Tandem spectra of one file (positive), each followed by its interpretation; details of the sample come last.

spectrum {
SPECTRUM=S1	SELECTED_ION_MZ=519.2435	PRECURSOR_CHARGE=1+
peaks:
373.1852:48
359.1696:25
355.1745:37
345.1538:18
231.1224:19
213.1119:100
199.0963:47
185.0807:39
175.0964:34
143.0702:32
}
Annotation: Assigned ions: 373.1852 C18H29O8+, 213.1119 C11H17O4+. Ion formula probably C24H39O12+. Eluted at 4.7 min.

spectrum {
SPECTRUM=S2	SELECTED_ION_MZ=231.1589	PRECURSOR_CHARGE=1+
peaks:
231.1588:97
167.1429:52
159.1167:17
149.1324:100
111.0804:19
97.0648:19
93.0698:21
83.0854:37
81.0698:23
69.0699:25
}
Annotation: Fragment formulas: 167.1429 C11H19O+, 149.1324 C11H17+, 83.0854 C6H11+, 69.0699 C5H9+. Ion C12H23O4+, likely [M+H]+ of C12H22O4; structure open. Likely class: Fatty Acyls. Eluted at 4.7 min.
Candidates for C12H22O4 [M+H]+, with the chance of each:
- Dodecanedioic acid, O=C(O)CCCCCCCCCCC(=O)O 0.40
- not listed 0.60

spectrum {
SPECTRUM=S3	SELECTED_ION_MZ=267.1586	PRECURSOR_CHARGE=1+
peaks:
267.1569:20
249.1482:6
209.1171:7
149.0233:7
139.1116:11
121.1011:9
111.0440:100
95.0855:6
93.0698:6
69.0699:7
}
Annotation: Fragments: 249.1482 C15H21O3+, 121.1011 C9H13+, 111.0440 C6H7O2+, 95.0855 C7H11+, 93.0698 C7H9+, 69.0699 C5H9+. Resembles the [M+H]+ spectrum of 5'-Carboxy-alpha-chromanol (Cc1c(C)c2c(c(C)c1O)CCC(C)(CCCC(C)C(=O)O)O2, m/z 321.2060); the precursor differs by -C4H6. Ion C15H23O4+, neutral C15H22O4. The formula is firmer than the structure. Eluted at 4.8 min.

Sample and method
Source given for the study: built environment
Instrument: Q Exactive
Sample metadata: surface location: stair_handrail; material: wood surface swab; method: C18 positive ESI Q Exactive Plus; extract: 50% ethanol; setting: research building
Data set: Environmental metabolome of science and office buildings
Keywords: built environment
Repository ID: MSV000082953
